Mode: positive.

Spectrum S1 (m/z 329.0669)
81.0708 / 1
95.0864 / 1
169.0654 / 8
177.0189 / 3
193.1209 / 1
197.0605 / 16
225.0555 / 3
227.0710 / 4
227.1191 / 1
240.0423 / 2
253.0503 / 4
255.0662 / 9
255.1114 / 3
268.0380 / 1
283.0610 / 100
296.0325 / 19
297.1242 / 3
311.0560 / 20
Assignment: Likely formula C17H12O7 ([M+H]+, ion C17H13O7+). Estimated probability 0.96. tR 330 s.
Peak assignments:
- 169.0654: C12H9O+
- 197.0605: C13H9O2+
- 255.0662: C15H11O4+
- 283.0610: C16H11O5+
- 311.0560: C17H11O6+

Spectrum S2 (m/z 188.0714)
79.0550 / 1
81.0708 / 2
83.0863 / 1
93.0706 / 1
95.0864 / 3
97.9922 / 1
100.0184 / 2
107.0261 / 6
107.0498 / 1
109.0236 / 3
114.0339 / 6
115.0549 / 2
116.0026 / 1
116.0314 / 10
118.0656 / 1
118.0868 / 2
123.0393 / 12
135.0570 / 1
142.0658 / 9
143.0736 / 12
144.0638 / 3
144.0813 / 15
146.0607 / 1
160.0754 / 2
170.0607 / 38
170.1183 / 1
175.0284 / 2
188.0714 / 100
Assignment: The ion is C11H10NO2+. Estimated probability 1.00. tR 333 s.
Peak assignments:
- 115.0549: C9H7+
- 142.0658: C10H8N+
- 143.0736: C10H9N+•
- 144.0813: C10H10N+
- 170.0607: C11H8NO+
- 188.0714: C11H10NO2+ precursor

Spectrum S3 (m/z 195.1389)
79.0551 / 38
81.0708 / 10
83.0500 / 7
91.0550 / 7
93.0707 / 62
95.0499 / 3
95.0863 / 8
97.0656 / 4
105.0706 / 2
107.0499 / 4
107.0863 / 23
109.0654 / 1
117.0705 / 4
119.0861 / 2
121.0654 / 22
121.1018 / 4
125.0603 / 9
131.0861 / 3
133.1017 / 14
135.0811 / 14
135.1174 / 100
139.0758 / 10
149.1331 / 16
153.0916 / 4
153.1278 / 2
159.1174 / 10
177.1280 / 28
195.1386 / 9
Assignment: The ion is C12H19O2+. Estimated probability 1.00. tR 333 s.
Peak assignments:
- 79.0551: C6H7+
- 81.0708: C6H9+
- 83.0500: C5H7O+
- 91.0550: C7H7+
- 93.0707: C7H9+
- 95.0863: C7H11+
- 107.0499: C7H7O+
- 107.0863: C8H11+
- 121.0654: C8H9O+
- 125.0603: C7H9O2+
- 133.1017: C10H13+
- 135.0811: C9H11O+
- 135.1174: C10H15+
- 139.0758: C8H11O2+
- 149.1331: C11H17+
- 153.0916: C9H13O2+
- 159.1174: C12H15+
- 177.1280: C12H17O+
- 195.1386: C12H19O2+ precursor

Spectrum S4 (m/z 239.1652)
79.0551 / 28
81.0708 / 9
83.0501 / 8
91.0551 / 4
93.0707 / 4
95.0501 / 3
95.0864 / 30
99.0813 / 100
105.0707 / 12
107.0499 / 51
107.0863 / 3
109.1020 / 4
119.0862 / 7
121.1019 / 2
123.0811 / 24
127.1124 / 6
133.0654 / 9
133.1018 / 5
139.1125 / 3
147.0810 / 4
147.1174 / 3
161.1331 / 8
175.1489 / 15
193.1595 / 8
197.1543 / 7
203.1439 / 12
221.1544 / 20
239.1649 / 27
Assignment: The ion is C14H23O3+. Estimated probability 0.99. tR 333 s.
Peak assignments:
- 79.0551: C6H7+
- 81.0708: C6H9+
- 83.0501: C5H7O+
- 91.0551: C7H7+
- 93.0707: C7H9+
- 95.0864: C7H11+
- 99.0813: C6H11O+
- 105.0707: C8H9+
- 107.0499: C7H7O+
- 109.1020: C8H13+
- 119.0862: C9H11+
- 123.0811: C8H11O+
- 127.1124: C8H15O+
- 133.1018: C10H13+
- 161.1331: C12H17+
- 175.1489: C13H19+
- 193.1595: C13H21O+
- 197.1543: C12H21O2+
- 203.1439: C14H19O+
- 221.1544: C14H21O2+
- 239.1649: C14H23O3+ precursor

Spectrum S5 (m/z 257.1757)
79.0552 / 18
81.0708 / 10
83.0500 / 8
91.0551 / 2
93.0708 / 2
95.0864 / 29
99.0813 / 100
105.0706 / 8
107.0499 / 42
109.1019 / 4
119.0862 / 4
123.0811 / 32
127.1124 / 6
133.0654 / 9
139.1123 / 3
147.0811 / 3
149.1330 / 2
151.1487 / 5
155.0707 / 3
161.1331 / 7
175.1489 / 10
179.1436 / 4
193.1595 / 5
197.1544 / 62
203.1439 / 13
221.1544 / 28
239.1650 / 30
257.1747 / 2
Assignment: The ion is C14H25O4+. Estimated probability 0.99. tR 334 s.
Peak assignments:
- 79.0552: C6H7+
- 81.0708: C6H9+
- 83.0500: C5H7O+
- 95.0864: C7H11+
- 99.0813: C6H11O+
- 105.0706: C8H9+
- 107.0499: C7H7O+
- 119.0862: C9H11+
- 123.0811: C8H11O+
- 127.1124: C8H15O+
- 133.0654: C9H9O+
- 151.1487: C11H19+
- 161.1331: C12H17+
- 175.1489: C13H19+
- 179.1436: C12H19O+
- 193.1595: C13H21O+
- 197.1544: C12H21O2+
- 203.1439: C14H19O+
- 221.1544: C14H21O2+
- 239.1650: C14H23O3+
- 257.1747: C14H25O4+ precursor

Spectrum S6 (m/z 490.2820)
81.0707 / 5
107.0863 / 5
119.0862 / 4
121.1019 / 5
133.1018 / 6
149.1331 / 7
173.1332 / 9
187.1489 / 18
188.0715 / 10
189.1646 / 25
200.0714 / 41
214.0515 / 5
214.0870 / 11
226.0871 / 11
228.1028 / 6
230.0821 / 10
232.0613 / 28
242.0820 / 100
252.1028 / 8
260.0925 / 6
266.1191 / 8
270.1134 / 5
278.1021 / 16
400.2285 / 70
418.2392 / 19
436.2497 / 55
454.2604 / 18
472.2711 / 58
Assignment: Likely formula C27H39NO7 ([M+H]+, ion C27H40NO7+). Estimated probability 0.88. tR 335 s.
Peak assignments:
- 81.0707: C6H9+
- 107.0863: C8H11+
- 119.0862: C9H11+
- 121.1019: C9H13+
- 133.1018: C10H13+
- 149.1331: C11H17+
- 173.1332: C13H17+
- 187.1489: C14H19+
- 188.0715: C11H10NO2+
- 189.1646: C14H21+
- 200.0714: C12H10NO2+
- 214.0515: C12H8NO3+
- 214.0870: C13H12NO2+
- 226.0871: C14H12NO2+
- 228.1028: C14H14NO2+
- 230.0821: C13H12NO3+
- 232.0613: C12H10NO4+
- 242.0820: C14H12NO3+
- 252.1028: C16H14NO2+
- 260.0925: C14H14NO4+
- 266.1191: C17H16NO2+
- 270.1134: C16H16NO3+
- 400.2285: C27H30NO2+
- 418.2392: C27H32NO3+
- 436.2497: C27H34NO4+
- 454.2604: C27H36NO5+
- 472.2711: C27H38NO6+

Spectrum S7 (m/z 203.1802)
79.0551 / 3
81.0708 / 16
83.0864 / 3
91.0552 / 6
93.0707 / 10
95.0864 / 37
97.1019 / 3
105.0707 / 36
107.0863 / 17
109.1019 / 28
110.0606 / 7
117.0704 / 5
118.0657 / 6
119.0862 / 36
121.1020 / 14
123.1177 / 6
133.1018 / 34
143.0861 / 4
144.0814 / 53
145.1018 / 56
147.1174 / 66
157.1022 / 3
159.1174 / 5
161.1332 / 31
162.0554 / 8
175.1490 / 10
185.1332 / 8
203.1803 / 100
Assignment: The ion is C15H23+. Estimated probability 1.00. tR 335 s.
Peak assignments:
- 79.0551: C6H7+
- 81.0708: C6H9+
- 83.0864: C6H11+
- 91.0552: C7H7+
- 93.0707: C7H9+
- 95.0864: C7H11+
- 97.1019: C7H13+
- 105.0707: C8H9+
- 107.0863: C8H11+
- 109.1019: C8H13+
- 117.0704: C9H9+
- 119.0862: C9H11+
- 121.1020: C9H13+
- 123.1177: C9H15+
- 133.1018: C10H13+
- 145.1018: C11H13+
- 147.1174: C11H15+
- 159.1174: C12H15+
- 161.1332: C12H17+
- 175.1490: C13H19+
- 203.1803: C15H23+ precursor

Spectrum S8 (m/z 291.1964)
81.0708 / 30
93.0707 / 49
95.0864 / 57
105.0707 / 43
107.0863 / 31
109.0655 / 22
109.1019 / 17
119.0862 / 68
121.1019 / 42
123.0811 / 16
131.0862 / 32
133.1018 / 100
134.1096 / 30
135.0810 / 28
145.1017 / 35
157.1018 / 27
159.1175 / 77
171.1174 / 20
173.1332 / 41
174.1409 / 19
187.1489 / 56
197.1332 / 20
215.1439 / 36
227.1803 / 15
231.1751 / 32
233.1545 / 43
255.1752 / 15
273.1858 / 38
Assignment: The ion is C18H27O3+. Estimated probability 1.00. tR 337 s.
Peak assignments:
- 81.0708: C6H9+
- 93.0707: C7H9+
- 95.0864: C7H11+
- 105.0707: C8H9+
- 107.0863: C8H11+
- 109.0655: C7H9O+
- 109.1019: C8H13+
- 119.0862: C9H11+
- 121.1019: C9H13+
- 123.0811: C8H11O+
- 131.0862: C10H11+
- 133.1018: C10H13+
- 134.1096: C10H14+•
- 135.0810: C9H11O+
- 145.1017: C11H13+
- 157.1018: C12H13+
- 159.1175: C12H15+
- 171.1174: C13H15+
- 173.1332: C13H17+
- 174.1409: C13H18+•
- 187.1489: C14H19+
- 197.1332: C15H17+
- 215.1439: C15H19O+
- 227.1803: C17H23+
- 231.1751: C16H23O+
- 233.1545: C15H21O2+
- 255.1752: C18H23O+
- 273.1858: C18H25O2+

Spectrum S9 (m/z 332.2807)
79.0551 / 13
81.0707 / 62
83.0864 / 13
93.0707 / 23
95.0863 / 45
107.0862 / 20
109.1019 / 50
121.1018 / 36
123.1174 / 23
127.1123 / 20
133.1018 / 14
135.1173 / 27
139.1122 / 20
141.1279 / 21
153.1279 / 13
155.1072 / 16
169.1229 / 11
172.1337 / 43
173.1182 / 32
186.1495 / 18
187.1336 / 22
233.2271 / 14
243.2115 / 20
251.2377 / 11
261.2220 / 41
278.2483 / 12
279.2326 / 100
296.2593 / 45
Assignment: The ion is C18H38NO4+. Estimated probability 1.00. tR 337 s.
Peak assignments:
- 79.0551: C6H7+
- 81.0707: C6H9+
- 83.0864: C6H11+
- 93.0707: C7H9+
- 95.0863: C7H11+
- 107.0862: C8H11+
- 109.1019: C8H13+
- 121.1018: C9H13+
- 123.1174: C9H15+
- 127.1123: C8H15O+
- 133.1018: C10H13+
- 135.1173: C10H15+
- 139.1122: C9H15O+
- 141.1279: C9H17O+
- 153.1279: C10H17O+
- 155.1072: C9H15O2+
- 169.1229: C10H17O2+
- 172.1337: C9H18NO2+
- 173.1182: C9H17O3+
- 186.1495: C10H20NO2+
- 187.1336: C10H19O3+
- 233.2271: C17H29+
- 243.2115: C18H27+
- 251.2377: C17H31O+
- 261.2220: C18H29O+
- 278.2483: C18H32NO+
- 279.2326: C18H31O2+
- 296.2593: C18H34NO2+

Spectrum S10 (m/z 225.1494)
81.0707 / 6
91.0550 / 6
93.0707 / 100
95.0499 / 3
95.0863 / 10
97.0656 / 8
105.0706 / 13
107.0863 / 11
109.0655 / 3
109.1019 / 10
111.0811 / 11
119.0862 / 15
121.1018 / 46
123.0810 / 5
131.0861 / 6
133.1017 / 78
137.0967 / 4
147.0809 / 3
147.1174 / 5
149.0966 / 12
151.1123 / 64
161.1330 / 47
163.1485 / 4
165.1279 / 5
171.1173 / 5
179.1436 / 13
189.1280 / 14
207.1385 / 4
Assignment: Likely formula C13H20O3 ([M+H]+, ion C13H21O3+). Estimated probability 0.73. tR 338 s.
Peak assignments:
- 81.0707: C6H9+
- 91.0550: C7H7+
- 93.0707: C7H9+
- 95.0863: C7H11+
- 97.0656: C6H9O+
- 105.0706: C8H9+
- 107.0863: C8H11+
- 109.1019: C8H13+
- 111.0811: C7H11O+
- 119.0862: C9H11+
- 121.1018: C9H13+
- 123.0810: C8H11O+
- 131.0861: C10H11+
- 133.1017: C10H13+
- 147.1174: C11H15+
- 149.0966: C10H13O+
- 151.1123: C10H15O+
- 161.1330: C12H17+
- 165.1279: C11H17O+
- 171.1173: C13H15+
- 179.1436: C12H19O+
- 189.1280: C13H17O+

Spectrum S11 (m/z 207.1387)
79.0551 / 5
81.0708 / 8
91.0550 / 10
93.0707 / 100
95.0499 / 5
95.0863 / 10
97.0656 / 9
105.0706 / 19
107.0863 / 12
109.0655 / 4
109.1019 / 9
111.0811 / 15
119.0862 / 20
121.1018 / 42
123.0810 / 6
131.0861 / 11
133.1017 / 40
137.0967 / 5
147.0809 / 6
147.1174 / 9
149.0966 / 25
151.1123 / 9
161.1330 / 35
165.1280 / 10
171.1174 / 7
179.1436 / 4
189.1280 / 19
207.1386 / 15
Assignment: The ion is C13H19O2+. Estimated probability 1.00. tR 338 s.
Peak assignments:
- 79.0551: C6H7+
- 81.0708: C6H9+
- 91.0550: C7H7+
- 93.0707: C7H9+
- 95.0499: C6H7O+
- 95.0863: C7H11+
- 97.0656: C6H9O+
- 105.0706: C8H9+
- 107.0863: C8H11+
- 109.0655: C7H9O+
- 109.1019: C8H13+
- 111.0811: C7H11O+
- 119.0862: C9H11+
- 121.1018: C9H13+
- 123.0810: C8H11O+
- 131.0861: C10H11+
- 133.1017: C10H13+
- 137.0967: C9H13O+
- 147.0809: C10H11O+
- 147.1174: C11H15+
- 149.0966: C10H13O+
- 151.1123: C10H15O+
- 161.1330: C12H17+
- 165.1280: C11H17O+
- 171.1174: C13H15+
- 179.1436: C12H19O+
- 189.1280: C13H17O+
- 207.1386: C13H19O2+ precursor

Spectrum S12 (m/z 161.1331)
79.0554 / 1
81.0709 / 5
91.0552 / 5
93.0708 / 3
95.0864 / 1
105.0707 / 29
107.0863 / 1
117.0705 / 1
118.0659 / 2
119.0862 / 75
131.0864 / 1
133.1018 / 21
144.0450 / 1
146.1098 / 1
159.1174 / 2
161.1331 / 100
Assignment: The ion is C12H17+. Estimated probability 1.00. tR 338 s.
Peak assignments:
- 81.0709: C6H9+
- 91.0552: C7H7+
- 105.0707: C8H9+
- 119.0862: C9H11+
- 133.1018: C10H13+
- 161.1331: C12H17+ precursor

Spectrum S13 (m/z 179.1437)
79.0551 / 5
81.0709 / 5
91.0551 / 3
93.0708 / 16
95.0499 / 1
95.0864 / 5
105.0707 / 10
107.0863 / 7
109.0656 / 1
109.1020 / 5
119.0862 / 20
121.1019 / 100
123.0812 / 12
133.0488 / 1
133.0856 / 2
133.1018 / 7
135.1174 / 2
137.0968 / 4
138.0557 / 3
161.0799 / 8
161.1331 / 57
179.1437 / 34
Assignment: Likely formula C12H18O ([M+H]+, ion C12H19O+). Estimated probability 0.80. tR 339 s.
Peak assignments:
- 79.0551: C6H7+
- 81.0709: C6H9+
- 93.0708: C7H9+
- 95.0864: C7H11+
- 105.0707: C8H9+
- 107.0863: C8H11+
- 109.1020: C8H13+
- 119.0862: C9H11+
- 121.1019: C9H13+
- 123.0812: C8H11O+
- 133.1018: C10H13+
- 161.1331: C12H17+
- 179.1437: C12H19O+ precursor

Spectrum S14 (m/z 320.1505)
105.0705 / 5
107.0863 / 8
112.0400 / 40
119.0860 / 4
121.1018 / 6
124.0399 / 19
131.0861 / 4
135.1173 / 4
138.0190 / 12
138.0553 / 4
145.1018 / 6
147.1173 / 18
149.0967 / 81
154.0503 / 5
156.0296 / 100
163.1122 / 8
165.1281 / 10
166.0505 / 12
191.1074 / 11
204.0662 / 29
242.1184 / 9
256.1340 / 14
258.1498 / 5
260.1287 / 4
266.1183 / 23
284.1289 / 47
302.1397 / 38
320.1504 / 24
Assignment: The ion is C17H22NO5+. Estimated probability 1.00. tR 339 s.
Peak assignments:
- 105.0705: C8H9+
- 107.0863: C8H11+
- 112.0400: C5H6NO2+
- 121.1018: C9H13+
- 124.0399: C6H6NO2+
- 131.0861: C10H11+
- 138.0190: C6H4NO3+
- 138.0553: C7H8NO2+
- 145.1018: C11H13+
- 147.1173: C11H15+
- 149.0967: C10H13O+
- 154.0503: C7H8NO3+
- 156.0296: C6H6NO4+
- 163.1122: C11H15O+
- 165.1281: C11H17O+
- 166.0505: C8H8NO3+
- 191.1074: C12H15O2+
- 204.0662: C11H10NO3+
- 242.1184: C15H16NO2+
- 256.1340: C16H18NO2+
- 258.1498: C16H20NO2+
- 260.1287: C15H18NO3+
- 266.1183: C17H16NO2+
- 284.1289: C17H18NO3+
- 302.1397: C17H20NO4+
- 320.1504: C17H22NO5+ precursor

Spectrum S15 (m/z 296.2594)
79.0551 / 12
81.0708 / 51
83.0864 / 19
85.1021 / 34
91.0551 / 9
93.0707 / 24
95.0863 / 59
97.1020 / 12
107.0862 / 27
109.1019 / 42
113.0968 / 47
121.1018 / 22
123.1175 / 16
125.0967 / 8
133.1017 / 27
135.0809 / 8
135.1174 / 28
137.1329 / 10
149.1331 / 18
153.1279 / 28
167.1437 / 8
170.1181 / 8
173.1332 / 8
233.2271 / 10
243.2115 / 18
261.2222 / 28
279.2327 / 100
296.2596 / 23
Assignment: The ion is C18H34NO2+. Estimated probability 1.00. tR 340 s.
Peak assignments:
- 79.0551: C6H7+
- 81.0708: C6H9+
- 83.0864: C6H11+
- 85.1021: C6H13+
- 91.0551: C7H7+
- 93.0707: C7H9+
- 95.0863: C7H11+
- 97.1020: C7H13+
- 107.0862: C8H11+
- 109.1019: C8H13+
- 113.0968: C7H13O+
- 121.1018: C9H13+
- 123.1175: C9H15+
- 125.0967: C8H13O+
- 133.1017: C10H13+
- 135.0809: C9H11O+
- 135.1174: C10H15+
- 137.1329: C10H17+
- 149.1331: C11H17+
- 153.1279: C10H17O+
- 167.1437: C11H19O+
- 170.1181: C9H16NO2+
- 233.2271: C17H29+
- 243.2115: C18H27+
- 261.2222: C18H29O+
- 279.2327: C18H31O2+
- 296.2596: C18H34NO2+ precursor

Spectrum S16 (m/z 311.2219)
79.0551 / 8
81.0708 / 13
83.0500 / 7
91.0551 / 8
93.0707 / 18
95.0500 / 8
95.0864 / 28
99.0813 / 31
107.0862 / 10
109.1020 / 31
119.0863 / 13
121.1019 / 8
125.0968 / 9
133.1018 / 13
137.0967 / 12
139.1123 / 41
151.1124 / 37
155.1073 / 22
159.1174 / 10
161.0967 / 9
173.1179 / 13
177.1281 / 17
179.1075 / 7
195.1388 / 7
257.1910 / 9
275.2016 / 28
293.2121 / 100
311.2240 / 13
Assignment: The ion is C18H31O4+. Estimated probability 1.00. tR 341 s.
Peak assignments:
- 79.0551: C6H7+
- 81.0708: C6H9+
- 83.0500: C5H7O+
- 91.0551: C7H7+
- 93.0707: C7H9+
- 95.0500: C6H7O+
- 95.0864: C7H11+
- 99.0813: C6H11O+
- 107.0862: C8H11+
- 109.1020: C8H13+
- 119.0863: C9H11+
- 121.1019: C9H13+
- 125.0968: C8H13O+
- 133.1018: C10H13+
- 137.0967: C9H13O+
- 139.1123: C9H15O+
- 151.1124: C10H15O+
- 155.1073: C9H15O2+
- 159.1174: C12H15+
- 161.0967: C11H13O+
- 173.1179: C9H17O3+
- 177.1281: C12H17O+
- 179.1075: C11H15O2+
- 195.1388: C12H19O2+
- 257.1910: C18H25O+
- 275.2016: C18H27O2+
- 293.2121: C18H29O3+
- 311.2240: C18H31O4+ precursor

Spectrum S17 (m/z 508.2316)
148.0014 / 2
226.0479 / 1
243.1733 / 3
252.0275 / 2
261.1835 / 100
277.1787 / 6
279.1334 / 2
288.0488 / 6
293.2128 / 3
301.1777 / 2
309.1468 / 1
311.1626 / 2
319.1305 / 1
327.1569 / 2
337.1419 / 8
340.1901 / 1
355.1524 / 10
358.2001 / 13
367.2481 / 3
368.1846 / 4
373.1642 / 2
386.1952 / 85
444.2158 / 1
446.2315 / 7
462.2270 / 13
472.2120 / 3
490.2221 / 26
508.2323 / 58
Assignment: Likely formula C27H35NO7 ([M+Na]+, ion C27H35NNaO7+). Estimated probability 0.94. tR 343 s.
Peak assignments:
- 261.1835: C15H26NaO2+
- 277.1787: C15H26NaO3+
- 288.0488: C12H11NNaO6+
- 337.1419: C19H22NaO4+
- 355.1524: C19H24NaO5+
- 358.2001: C19H29NNaO4+
- 368.1846: C20H27NNaO4+
- 386.1952: C20H29NNaO5+
- 446.2315: C26H33NNaO4+
- 462.2270: C26H33NNaO5+
- 490.2221: C27H33NNaO6+
- 508.2323: C27H35NNaO7+ precursor

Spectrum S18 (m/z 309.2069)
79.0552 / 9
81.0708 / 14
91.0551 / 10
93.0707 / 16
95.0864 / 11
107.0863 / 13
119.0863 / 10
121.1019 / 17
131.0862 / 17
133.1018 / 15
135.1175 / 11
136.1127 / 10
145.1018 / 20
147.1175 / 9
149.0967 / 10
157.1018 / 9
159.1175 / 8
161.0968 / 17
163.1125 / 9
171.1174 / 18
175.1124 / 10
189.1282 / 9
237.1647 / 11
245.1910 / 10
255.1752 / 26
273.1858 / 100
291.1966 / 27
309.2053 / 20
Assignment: The ion is C18H29O4+. Estimated probability 1.00. tR 343 s.
Peak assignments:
- 79.0552: C6H7+
- 81.0708: C6H9+
- 91.0551: C7H7+
- 93.0707: C7H9+
- 95.0864: C7H11+
- 107.0863: C8H11+
- 119.0863: C9H11+
- 121.1019: C9H13+
- 131.0862: C10H11+
- 133.1018: C10H13+
- 135.1175: C10H15+
- 145.1018: C11H13+
- 147.1175: C11H15+
- 149.0967: C10H13O+
- 157.1018: C12H13+
- 159.1175: C12H15+
- 161.0968: C11H13O+
- 163.1125: C11H15O+
- 175.1124: C12H15O+
- 189.1282: C13H17O+
- 237.1647: C18H21+
- 245.1910: C17H25O+
- 255.1752: C18H23O+
- 273.1858: C18H25O2+
- 291.1966: C18H27O3+
- 309.2053: C18H29O4+ precursor

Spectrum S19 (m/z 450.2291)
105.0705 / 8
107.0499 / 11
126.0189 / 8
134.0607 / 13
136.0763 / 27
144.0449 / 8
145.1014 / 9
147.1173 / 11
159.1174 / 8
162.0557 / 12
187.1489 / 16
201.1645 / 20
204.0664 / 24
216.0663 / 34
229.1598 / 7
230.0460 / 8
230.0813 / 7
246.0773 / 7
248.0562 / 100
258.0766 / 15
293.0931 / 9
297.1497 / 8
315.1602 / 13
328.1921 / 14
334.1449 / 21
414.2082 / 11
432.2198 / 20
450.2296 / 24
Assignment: The ion is C27H32NO5+. Estimated probability 0.99. tR 344 s.
Peak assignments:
- 105.0705: C8H9+
- 107.0499: C7H7O+
- 126.0189: C5H4NO3+
- 134.0607: C8H8NO+
- 136.0763: C8H10NO+
- 144.0449: C9H6NO+
- 145.1014: C11H13+
- 147.1173: C11H15+
- 159.1174: C12H15+
- 162.0557: C9H8NO2+
- 187.1489: C14H19+
- 201.1645: C15H21+
- 204.0664: C11H10NO3+
- 216.0663: C12H10NO3+
- 229.1598: C16H21O+
- 230.0460: C12H8NO4+
- 246.0773: C13H12NO4+
- 248.0562: C12H10NO5+
- 258.0766: C14H12NO4+
- 297.1497: C19H21O3+
- 315.1602: C19H23O4+
- 328.1921: C20H26NO3+
- 334.1449: C21H20NO3+
- 414.2082: C27H28NO3+
- 432.2198: C27H30NO4+
- 450.2296: C27H32NO5+ precursor

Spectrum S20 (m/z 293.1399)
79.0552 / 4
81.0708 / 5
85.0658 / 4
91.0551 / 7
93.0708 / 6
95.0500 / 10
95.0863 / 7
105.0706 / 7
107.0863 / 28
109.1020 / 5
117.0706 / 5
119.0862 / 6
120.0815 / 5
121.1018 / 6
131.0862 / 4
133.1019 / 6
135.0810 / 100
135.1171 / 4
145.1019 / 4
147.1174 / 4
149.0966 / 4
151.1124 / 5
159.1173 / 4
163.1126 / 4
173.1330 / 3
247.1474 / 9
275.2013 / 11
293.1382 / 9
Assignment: The ion is C16H21O5+. Estimated probability 0.93. tR 344 s.
Peak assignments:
- 79.0552: C6H7+
- 81.0708: C6H9+
- 91.0551: C7H7+
- 93.0708: C7H9+
- 95.0500: C6H7O+
- 95.0863: C7H11+
- 105.0706: C8H9+
- 107.0863: C8H11+
- 109.1020: C8H13+
- 117.0706: C9H9+
- 119.0862: C9H11+
- 121.1018: C9H13+
- 133.1019: C10H13+
- 135.0810: C9H11O+
- 145.1019: C11H13+
- 147.1174: C11H15+
- 151.1124: C10H15O+
- 159.1173: C12H15+
- 293.1382: C16H21O5+ precursor

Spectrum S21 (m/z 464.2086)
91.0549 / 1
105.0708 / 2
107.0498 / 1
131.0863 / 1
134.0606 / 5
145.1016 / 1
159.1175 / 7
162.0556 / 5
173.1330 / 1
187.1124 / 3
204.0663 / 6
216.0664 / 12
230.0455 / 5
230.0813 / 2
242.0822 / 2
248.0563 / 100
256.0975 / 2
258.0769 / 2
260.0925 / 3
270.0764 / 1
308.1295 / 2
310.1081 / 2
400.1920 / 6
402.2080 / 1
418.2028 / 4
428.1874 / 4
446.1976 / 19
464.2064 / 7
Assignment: The ion is C27H30NO6+. Estimated probability 1.00. tR 344 s.
Peak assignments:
- 134.0606: C8H8NO+
- 159.1175: C12H15+
- 162.0556: C9H8NO2+
- 204.0663: C11H10NO3+
- 216.0664: C12H10NO3+
- 230.0455: C12H8NO4+
- 248.0563: C12H10NO5+
- 400.1920: C26H26NO3+
- 446.1976: C27H28NO5+
- 464.2064: C27H30NO6+ precursor

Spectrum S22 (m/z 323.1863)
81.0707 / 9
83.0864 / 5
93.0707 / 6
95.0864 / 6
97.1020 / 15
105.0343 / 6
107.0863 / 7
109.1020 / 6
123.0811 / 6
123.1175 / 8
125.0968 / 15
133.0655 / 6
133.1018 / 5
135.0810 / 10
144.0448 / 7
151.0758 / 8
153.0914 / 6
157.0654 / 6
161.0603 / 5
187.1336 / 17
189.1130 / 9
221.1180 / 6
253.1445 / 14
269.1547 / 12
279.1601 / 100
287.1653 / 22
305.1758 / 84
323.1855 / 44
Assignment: The ion is C18H27O5+. Estimated probability 0.98. tR 345 s.
Peak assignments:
- 81.0707: C6H9+
- 83.0864: C6H11+
- 93.0707: C7H9+
- 95.0864: C7H11+
- 97.1020: C7H13+
- 105.0343: C7H5O+
- 107.0863: C8H11+
- 109.1020: C8H13+
- 123.0811: C8H11O+
- 123.1175: C9H15+
- 125.0968: C8H13O+
- 133.0655: C9H9O+
- 133.1018: C10H13+
- 135.0810: C9H11O+
- 151.0758: C9H11O2+
- 153.0914: C9H13O2+
- 157.0654: C11H9O+
- 161.0603: C10H9O2+
- 187.1336: C10H19O3+
- 189.1130: C9H17O4+
- 221.1180: C13H17O3+
- 253.1445: C14H21O4+
- 269.1547: C18H21O2+
- 279.1601: C16H23O4+
- 287.1653: C18H23O3+
- 305.1758: C18H25O4+
- 323.1855: C18H27O5+ precursor

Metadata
The study covers: Epicoccum, Bacillus
Acquired on: Q Exactive
Preparation in this study: Crude extracts of 1 L cultures grown for 1 week; analysed on a Q Exactive mass spectrometer.
Setting: light
Material: crude extract of culture
Time: 1 week
Data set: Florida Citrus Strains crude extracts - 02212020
